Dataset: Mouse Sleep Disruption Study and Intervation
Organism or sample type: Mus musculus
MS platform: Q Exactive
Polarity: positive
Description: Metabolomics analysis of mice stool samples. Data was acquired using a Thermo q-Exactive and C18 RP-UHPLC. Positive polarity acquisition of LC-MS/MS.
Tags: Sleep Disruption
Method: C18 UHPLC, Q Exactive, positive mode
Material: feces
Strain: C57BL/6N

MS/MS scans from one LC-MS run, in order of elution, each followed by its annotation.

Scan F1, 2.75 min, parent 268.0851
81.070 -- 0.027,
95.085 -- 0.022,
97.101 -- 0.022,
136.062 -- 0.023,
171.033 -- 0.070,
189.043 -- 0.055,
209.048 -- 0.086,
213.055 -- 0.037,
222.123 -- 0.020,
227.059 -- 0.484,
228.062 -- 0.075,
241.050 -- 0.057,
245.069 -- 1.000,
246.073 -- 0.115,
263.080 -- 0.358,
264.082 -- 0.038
No annotation.

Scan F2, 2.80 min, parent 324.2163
67.055 -- 0.125 [C5H7+],
79.054 -- 0.123 [C6H7+],
81.070 -- 0.243 [C6H9+],
83.049 -- 0.177 [C5H7O+],
86.096 -- 1.000 [C5H12N+],
91.054 -- 0.290 [C7H7+],
93.070 -- 0.241 [C7H9+],
95.049 -- 0.131 [C6H7O+],
95.086 -- 0.126 [C7H11+],
97.065 -- 0.129 [C6H9O+],
105.070 -- 0.395 [C8H9+],
107.085 -- 0.165 [C8H11+],
109.065 -- 0.198 [C7H9O+],
109.101 -- 0.111 [C8H13+],
119.085 -- 0.224 [C9H11+],
120.081 -- 0.185 [C8H10N+],
121.101 -- 0.145 [C9H13+],
123.080 -- 0.121 [C8H11O+],
131.085 -- 0.280 [C10H11+],
132.102 -- 0.582 [C6H14NO2+],
133.101 -- 0.896 [C10H13+],
147.080 -- 0.105 [C10H11O+],
147.117 -- 0.377 [C11H15+],
149.096 -- 0.163 [C10H13O+],
151.075 -- 0.173 [C9H11O2+],
151.112 -- 0.255 [C10H15O+],
175.112 -- 0.289 [C12H15O+],
193.049 -- 0.230,
193.123 -- 0.244 [C12H17O2+],
260.200 -- 0.109 [C17H26NO+ (loss of CH2O2 + H2O)],
271.168 -- 0.111 [C18H23O2+ (loss of 2 H2O + NH3)],
278.211 -- 0.141 [C17H28NO2+ (loss of CH2O2)],
289.179 -- 0.256 [C18H25O3+ (loss of H2O + NH3)],
306.206 -- 0.120 [C18H28NO3+ (loss of H2O)],
307.186 -- 0.126,
324.218 -- 0.219 [C18H30NO4+ (precursor)]
The ion is C18H30NO4+. Estimated probability 1.00.

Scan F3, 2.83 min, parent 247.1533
67.055 -- 0.049 [C5H7+],
69.070 -- 0.051 [C5H9+],
79.054 -- 0.031,
81.070 -- 0.171 [C6H9+],
83.085 -- 0.026,
91.054 -- 0.086 [C7H7+],
93.070 -- 0.035,
95.086 -- 0.035,
97.065 -- 0.054 [C6H9O+],
105.070 -- 0.127 [C8H9+],
107.085 -- 0.060 [C8H11+],
109.065 -- 0.036,
119.085 -- 0.120 [C9H11+],
121.101 -- 0.109 [C9H13+],
122.104 -- 0.037,
123.117 -- 0.149 [C9H15+],
124.087 -- 0.104,
131.085 -- 0.029,
133.101 -- 0.050 [C10H13+],
147.117 -- 0.704 [C11H15+],
148.120 -- 0.119,
149.096 -- 0.027,
157.101 -- 0.126 [C12H13+ (loss of H10O5)],
165.127 -- 0.339 [C11H17O+ (loss of CH6O4)],
166.131 -- 0.045,
171.038 -- 0.038,
175.112 -- 0.206 [C12H15O+ (loss of H8O4)],
176.115 -- 0.028,
180.043 -- 0.026,
185.036 -- 0.150,
193.122 -- 0.158 [C12H17O2+ (loss of 3 H2O)],
194.041 -- 0.213,
203.046 -- 0.032,
211.133 -- 0.091 [C12H19O3+ (loss of 2 H2O)],
229.143 -- 1.000 [C12H21O4+ (loss of H2O)],
230.147 -- 0.157
Likely formula C12H22O5 ([M+H]+, ion C12H23O5+). Estimated probability 0.98.
Candidates for C12H22O5 [M+H]+, with the chance of each: 3-hydroxydodecanedioic acid, O=C(O)CCCCCCCCC(O)CC(=O)O: 0.30 | 6-hydroxydodecanedioic acid, O=C(O)CCCCCC(O)CCCCC(=O)O: 0.08 | 5-hydroxydodecanedioic acid, O=C(O)CCCCCCC(O)CCCC(=O)O: 0.05 | other: 0.57

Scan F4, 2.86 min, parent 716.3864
70.065 -- 0.217 [C4H8N+],
72.081 -- 0.098 [C4H10N+],
84.044 -- 0.135 [C4H6NO+],
86.097 -- 0.859 [C5H12N+],
88.039 -- 0.030,
102.055 -- 0.131 [C4H8NO2+],
120.081 -- 0.054 [C8H10N+],
141.102 -- 0.048 [C7H13N2O+],
159.092 -- 0.050 [C10H11N2+],
181.062 -- 0.031,
183.112 -- 0.120 [C9H15N2O2+],
200.139 -- 0.221 [C9H18N3O2+],
201.123 -- 1.000 [C9H17N2O3+],
202.126 -- 0.052,
226.082 -- 0.117,
228.134 -- 0.140 [C10H18N3O3+],
229.119 -- 0.284,
233.165 -- 0.050 [C14H21N2O+],
243.134 -- 0.042,
244.093 -- 0.200,
244.129 -- 0.049,
245.186 -- 0.029,
261.158 -- 0.043,
269.185 -- 0.088 [C14H25N2O3+],
294.143 -- 0.047,
302.148 -- 0.041,
357.177 -- 0.039,
358.161 -- 0.056,
360.229 -- 0.040,
371.204 -- 0.111,
385.035 -- 0.102,
385.186 -- 0.104,
407.227 -- 0.047,
472.205 -- 0.114 [C19H30N5O9+],
540.263 -- 0.033,
585.290 -- 0.043
Likely formula C31H53N7O12 ([M+H]+, ion C31H54N7O12+). Class: Carboxylic acids and derivatives. Estimated probability 0.92.

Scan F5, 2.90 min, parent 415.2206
70.065 -- 0.128 [C4H8N+],
72.081 -- 0.890 [C4H10N+],
73.084 -- 0.038,
84.081 -- 0.022,
86.096 -- 0.055 [C5H12N+],
89.107 -- 0.034,
121.065 -- 0.095 [C8H9O+],
137.060 -- 0.395 [C8H9O2+],
138.063 -- 0.033,
149.060 -- 0.244 [C9H9O2+],
150.063 -- 0.023,
179.070 -- 0.098 [C10H11O3+],
219.149 -- 0.045 [C13H19N2O+],
220.133 -- 1.000 [C13H18NO2+],
221.137 -- 0.149,
237.160 -- 0.708 [C13H21N2O2+],
238.163 -- 0.095,
249.160 -- 0.040 [C14H21N2O2+],
250.144 -- 0.665 [C14H20NO3+],
251.147 -- 0.081,
267.170 -- 0.462 [C14H23N2O3+],
268.173 -- 0.083,
369.066 -- 0.022,
375.082 -- 0.028,
379.296 -- 0.031,
387.074 -- 0.022,
397.253 -- 0.022,
397.306 -- 0.036,
415.221 -- 0.305 [C23H31N2O5+ (precursor)]
Likely formula C23H30N2O5 ([M+H]+, ion C23H31N2O5+). Estimated probability 1.00.
Candidates for C23H30N2O5 [M+H]+, with the chance of each: COc1cc(CCC(=O)NCCCCNC(=O)CCc2ccc(O)cc2)ccc1O (in silico): 0.21 | other: 0.79

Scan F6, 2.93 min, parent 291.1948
67.055 -- 0.308 [C5H7+],
69.034 -- 0.136 [C4H5O+],
69.070 -- 0.188 [C5H9+],
71.049 -- 0.225 [C4H7O+],
79.054 -- 0.220 [C6H7+],
81.034 -- 0.260 [C5H5O+],
81.070 -- 0.656 [C6H9+],
83.085 -- 0.188 [C6H11+],
91.054 -- 0.210 [C7H7+],
93.070 -- 0.289 [C7H9+],
95.049 -- 0.214 [C6H7O+],
95.085 -- 0.328 [C7H11+],
99.044 -- 0.343 [C5H7O2+],
101.060 -- 0.240 [C5H9O2+],
105.070 -- 0.330 [C8H9+],
107.049 -- 0.139 [C7H7O+],
107.086 -- 0.240 [C8H11+],
109.065 -- 0.654 [C7H9O+],
109.101 -- 0.167 [C8H13+],
117.055 -- 0.179 [C5H9O3+],
117.070 -- 0.163 [C9H9+],
119.085 -- 0.364 [C9H11+],
121.065 -- 0.354 [C8H9O+],
121.101 -- 0.219 [C9H13+],
123.080 -- 0.223 [C8H11O+],
131.086 -- 0.250 [C10H11+],
133.101 -- 0.168 [C10H13+],
135.080 -- 0.408 [C9H11O+],
145.101 -- 0.257 [C11H13+],
147.080 -- 0.178 [C10H11O+],
147.117 -- 0.282 [C11H15+],
149.096 -- 0.321 [C10H13O+],
161.096 -- 0.174 [C11H13O+],
221.153 -- 0.151 [C14H21O2+ (loss of C4H6O)],
273.185 -- 0.497 [C18H25O2+ (loss of H2O)],
291.195 -- 1.000 [C18H27O3+ (precursor)]
The ion is C18H27O3+. Estimated probability 1.00.

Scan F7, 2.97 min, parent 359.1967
69.070 -- 0.034,
72.081 -- 0.098 [C4H10N+],
81.070 -- 0.042 [C6H9+],
86.097 -- 0.264 [C5H12N+],
93.070 -- 0.049 [C7H9+],
95.086 -- 0.070 [C7H11+],
107.085 -- 0.035,
109.101 -- 0.043 [C8H13+],
111.080 -- 0.049 [C7H11O+],
130.065 -- 0.050 [C9H8N+],
137.060 -- 0.053 [C8H9O2+],
144.081 -- 0.202 [C10H10N+],
146.117 -- 0.066 [C7H16NO2+],
163.075 -- 0.036,
168.081 -- 0.060 [C12H10N+],
180.081 -- 0.281 [C13H10N+],
181.084 -- 0.034,
182.097 -- 0.034,
185.165 -- 0.163 [C10H21N2O+],
188.071 -- 0.074 [C11H10NO2+],
196.075 -- 0.065 [C13H10NO+],
213.160 -- 0.062 [C11H21N2O2+],
278.153 -- 0.032,
280.169 -- 0.038,
282.148 -- 0.088 [C18H20NO2+ (loss of C2H7NO2)],
286.180 -- 0.240 [C18H24NO2+ (loss of C2H3NO2)],
287.185 -- 0.056,
296.162 -- 0.069,
298.179 -- 0.068 [C19H24NO2+ (loss of CH3NO2)],
306.148 -- 0.055 [C20H20NO2+ (loss of 2 H2O + NH3)],
313.189 -- 0.043 [C19H25N2O2+ (loss of CH2O2)],
324.159 -- 0.251 [C20H22NO3+ (loss of H2O + NH3)],
325.163 -- 0.068,
342.170 -- 1.000 [C20H24NO4+ (loss of NH3)],
343.173 -- 0.247,
359.196 -- 0.214 [C20H27N2O4+ (precursor)]
Likely formula C20H26N2O4 ([M+H]+, ion C20H27N2O4+). Estimated probability 0.80.
Candidates for C20H26N2O4 [M+H]+, with the chance of each: O=C(O)CCCCCCCC1NC(C(=O)O)Cc2c1[nH]c1ccccc21 (in silico): 0.17 | other: 0.83

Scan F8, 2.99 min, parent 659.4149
70.065 -- 0.346 [C4H8N+],
72.081 -- 0.167 [C4H10N+],
86.097 -- 0.469 [C5H12N+],
116.071 -- 0.023,
120.081 -- 0.253 [C8H10N+],
185.165 -- 0.075 [C10H21N2O+],
187.108 -- 0.618 [C8H15N2O3+],
188.111 -- 0.024,
219.149 -- 0.026,
233.143 -- 0.023,
233.165 -- 0.594 [C14H21N2O+],
234.169 -- 0.089,
247.143 -- 0.022,
261.160 -- 1.000 [C15H21N2O2+],
262.163 -- 0.158,
300.191 -- 0.060 [C14H26N3O4+],
360.229 -- 0.535 [C20H30N3O3+],
361.230 -- 0.111,
445.316 -- 0.062,
473.315 -- 0.048
Likely formula C34H54N6O7 ([M+H]+, ion C34H55N6O7+). Estimated probability 0.98.

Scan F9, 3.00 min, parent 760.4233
54.908 -- 0.021,
70.065 -- 0.219 [C4H8N+],
72.081 -- 0.181 [C4H10N+],
76.066 -- 0.026,
77.915 -- 0.025,
86.096 -- 0.212 [C5H12N+],
93.869 -- 0.033,
110.071 -- 0.031,
120.081 -- 1.000 [C8H10N+],
121.084 -- 0.048,
121.854 -- 0.029,
127.039 -- 0.036,
187.108 -- 0.857 [C8H15N2O3+],
215.103 -- 0.544,
216.106 -- 0.030,
219.151 -- 0.212,
247.144 -- 0.118 [C14H19N2O2+],
300.191 -- 0.049,
317.149 -- 0.107,
350.855 -- 0.036,
362.171 -- 0.599,
363.172 -- 0.067,
369.223 -- 0.060,
381.944 -- 0.035,
412.848 -- 0.032,
433.243 -- 0.049,
461.240 -- 0.395,
462.244 -- 0.115,
574.320 -- 0.035,
721.234 -- 0.036
Likely formula C37H57N7O10 ([M+H]+, ion C37H58N7O10+). Estimated probability 0.96.

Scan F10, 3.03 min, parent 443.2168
72.081 -- 0.051 [C4H10N+],
118.086 -- 0.059 [C5H12NO2+],
137.060 -- 0.035,
145.028 -- 0.224 [C9H5O2+],
177.055 -- 1.000 [C10H9O3+],
178.058 -- 0.116,
189.052 -- 0.046,
233.042 -- 0.023,
248.065 -- 0.436,
249.070 -- 0.068,
250.143 -- 0.120 [C14H20NO3+],
251.147 -- 0.022,
267.170 -- 0.324 [C14H23N2O3+],
268.173 -- 0.056
The ion is C24H31N2O6+. Class: Cinnamic acids and derivatives. Estimated probability 0.95.

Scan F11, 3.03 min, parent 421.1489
70.065 -- 0.032,
81.070 -- 0.031,
84.081 -- 0.022,
85.065 -- 0.031,
86.097 -- 0.029,
93.070 -- 0.024,
95.049 -- 0.023,
95.085 -- 0.032,
100.076 -- 0.032,
109.101 -- 0.033,
111.081 -- 0.038,
121.101 -- 0.024,
123.117 -- 0.026,
137.060 -- 0.105 [C8H9O2+],
151.039 -- 0.208 [C8H7O3+],
151.075 -- 0.031,
165.054 -- 0.088 [C9H9O3+],
167.070 -- 0.043 [C9H11O3+],
178.062 -- 0.027,
179.070 -- 0.467 [C10H11O3+],
180.073 -- 0.046,
183.065 -- 0.023,
196.072 -- 0.024,
197.080 -- 0.036,
225.076 -- 1.000 [C11H13O5+],
226.079 -- 0.141,
263.090 -- 0.055 [C14H15O5+],
305.248 -- 0.025
The ion is C21H25O9+. Estimated probability 0.99.

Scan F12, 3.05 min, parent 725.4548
63.087 -- 0.027,
70.065 -- 1.000 [C4H8N+],
72.081 -- 0.041 [C4H10N+],
81.960 -- 0.022,
86.096 -- 0.494 [C5H12N+],
110.071 -- 0.034,
115.087 -- 0.025,
120.081 -- 0.040 [C8H10N+],
121.103 -- 0.029,
121.943 -- 0.026,
143.118 -- 0.053 [C7H15N2O+],
169.133 -- 0.706 [C9H17N2O+],
170.136 -- 0.040,
197.128 -- 0.234 [C10H17N2O2+],
200.140 -- 0.028,
228.133 -- 0.105 [C10H18N3O3+],
254.150 -- 0.109 [C12H20N3O3+],
268.166 -- 0.046 [C13H22N3O3+],
273.119 -- 0.023,
299.368 -- 0.029,
311.170 -- 0.174,
333.062 -- 0.052,
396.261 -- 0.101,
413.118 -- 0.038,
414.125 -- 0.049 [C15H20N5O9+],
415.263 -- 0.133,
424.257 -- 0.110 [C20H34N5O5+],
481.830 -- 0.031,
555.352 -- 0.099,
566.360 -- 0.038,
594.356 -- 0.040
Likely formula C34H60N8O9 ([M+H]+, ion C34H61N8O9+). Estimated probability 0.95.

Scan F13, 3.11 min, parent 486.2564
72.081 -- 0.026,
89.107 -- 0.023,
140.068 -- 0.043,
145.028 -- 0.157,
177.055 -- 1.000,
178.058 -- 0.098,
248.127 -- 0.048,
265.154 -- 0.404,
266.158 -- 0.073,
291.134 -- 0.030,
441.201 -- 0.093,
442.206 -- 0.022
Not annotated.

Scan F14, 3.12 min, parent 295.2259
55.055 -- 0.294 [C4H7+],
67.055 -- 0.612 [C5H7+],
69.070 -- 0.425 [C5H9+],
71.086 -- 0.612 [C5H11+],
79.054 -- 0.320 [C6H7+],
81.070 -- 0.715 [C6H9+],
83.086 -- 0.361 [C6H11+],
84.081 -- 0.109,
91.054 -- 0.108 [C7H7+],
93.070 -- 0.459 [C7H9+],
95.049 -- 0.245 [C6H7O+],
95.086 -- 0.564 [C7H11+],
97.101 -- 0.357 [C7H13+],
99.080 -- 0.451 [C6H11O+],
105.070 -- 0.100 [C8H9+],
107.085 -- 0.481 [C8H11+],
109.065 -- 0.111,
109.101 -- 0.490 [C8H13+],
110.071 -- 0.273,
111.080 -- 0.100,
119.086 -- 0.291 [C9H11+],
121.101 -- 0.384 [C9H13+],
123.117 -- 0.114 [C9H15+],
125.096 -- 0.321 [C8H13O+],
133.101 -- 0.305 [C10H13+],
135.116 -- 0.371 [C10H15+],
145.102 -- 0.121 [C11H13+],
147.116 -- 0.230 [C11H15+],
149.132 -- 0.238 [C11H17+],
151.112 -- 0.771 [C10H15O+],
152.115 -- 0.240,
161.132 -- 0.267 [C12H17+],
189.112 -- 0.132,
277.215 -- 1.000 [C18H29O2+ (loss of H2O)],
278.218 -- 0.233,
295.226 -- 0.338 [C18H31O3+ (precursor)]
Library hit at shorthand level: FA 18:3;O | C18H30O3 | [M+H]+.

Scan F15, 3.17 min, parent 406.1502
67.055 -- 0.051 [C5H7+],
70.065 -- 0.109,
81.070 -- 0.108 [C6H9+],
93.070 -- 0.106 [C7H9+],
95.086 -- 0.112 [C7H11+],
107.085 -- 0.085 [C8H11+],
109.065 -- 0.087 [C7H9O+],
109.101 -- 0.052 [C8H13+],
119.086 -- 0.075 [C9H11+],
121.101 -- 0.089 [C9H13+],
137.060 -- 0.197 [C8H9O2+],
149.060 -- 0.259 [C9H9O2+],
153.055 -- 0.149 [C8H9O3+],
161.060 -- 0.566 [C10H9O2+],
175.075 -- 0.112 [C11H11O2+],
195.065 -- 0.174 [C10H11O4+],
203.070 -- 0.635 [C12H11O3+],
221.081 -- 0.119 [C12H13O4+],
247.060 -- 0.246 [C13H11O5+],
253.085 -- 0.329 [C16H13O3+],
267.101 -- 0.128 [C17H15O3+],
277.085 -- 0.080 [C18H13O3+],
283.095 -- 0.092 [C17H15O4+],
285.112 -- 1.000 [C17H17O4+],
286.115 -- 0.213,
295.096 -- 0.084 [C18H15O4+],
309.112 -- 0.141 [C19H17O4+ (loss of CH7NO4)],
311.091 -- 0.203 [C18H15O5+ (loss of C2H9NO3)],
325.106 -- 0.098 [C19H17O5+ (loss of CH7NO3)],
327.122 -- 0.911 [C19H19O5+ (loss of CH5NO3)],
328.126 -- 0.204,
345.133 -- 0.357 [C19H21O6+ (loss of CH3NO2)],
346.136 -- 0.074,
353.101 -- 0.223 [C20H17O6+ (loss of 2 H2O + NH3)],
371.112 -- 0.366 [C20H19O7+ (loss of H2O + NH3)],
372.117 -- 0.098
Likely formula C20H20O8 ([M+NH4]+, ion C20H24NO8+). Estimated probability 0.98.
Candidates for C20H20O8 [M+NH4]+, with the chance of each: COc1cc(C2Oc3c(OC)cc(CCC(=O)O)cc3C2C(=O)O)ccc1O (in silico): 0.12 | COc1cc(C2OC(O)C3C(c4ccc(O)c(OC)c4)OC(=O)C23)ccc1O: 0.04 | COc1cc(C2c3cc(O)c(OC)cc3C(CC(=O)O)C2C(=O)O)ccc1O: 0.04 | other: 0.80

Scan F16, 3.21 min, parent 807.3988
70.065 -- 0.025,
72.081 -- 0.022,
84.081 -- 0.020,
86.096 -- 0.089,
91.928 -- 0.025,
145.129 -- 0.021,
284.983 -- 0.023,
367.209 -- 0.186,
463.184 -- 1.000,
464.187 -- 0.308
Not annotated.

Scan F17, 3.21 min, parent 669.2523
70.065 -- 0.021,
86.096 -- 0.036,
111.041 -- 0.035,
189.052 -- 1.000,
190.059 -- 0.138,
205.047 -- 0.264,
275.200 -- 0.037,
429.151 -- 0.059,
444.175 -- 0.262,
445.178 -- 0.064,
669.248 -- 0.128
Unknown.

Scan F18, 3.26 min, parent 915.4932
73.029 -- 0.314 [C3H5O2+],
81.070 -- 0.160 [C6H9+],
85.028 -- 0.158 [C4H5O2+],
95.086 -- 0.530 [C7H11+],
97.028 -- 0.368 [C5H5O2+],
107.085 -- 0.275 [C8H11+],
109.101 -- 0.436 [C8H13+],
111.080 -- 0.160 [C7H11O+],
115.039 -- 0.290 [C5H7O3+],
121.101 -- 0.268 [C9H13+],
123.117 -- 0.175 [C9H15+],
133.101 -- 0.273 [C10H13+],
135.117 -- 0.318 [C10H15+],
141.018 -- 1.000 [C6H5O4+],
145.101 -- 0.157 [C11H13+],
147.117 -- 0.232 [C11H15+],
149.133 -- 0.347 [C11H17+],
159.029 -- 0.188 [C6H7O5+],
159.117 -- 0.188 [C12H15+],
161.132 -- 0.231 [C12H17+],
163.148 -- 0.161 [C12H19+],
173.132 -- 0.161 [C13H17+],
175.148 -- 0.248 [C13H19+],
177.164 -- 0.235 [C13H21+],
187.148 -- 0.174 [C14H19+],
189.164 -- 0.312 [C14H21+],
201.164 -- 0.333 [C15H21+],
203.180 -- 0.270 [C15H23+],
215.180 -- 0.238 [C16H23+],
219.174 -- 0.178 [C15H23O+],
245.190 -- 0.188 [C17H25O+],
421.346 -- 0.988 [C30H45O+],
422.350 -- 0.333,
439.357 -- 0.764 [C30H47O2+],
440.360 -- 0.249,
457.369 -- 0.167 [C30H49O3+]
The ion is C46H75O18+. Estimated probability 0.99.
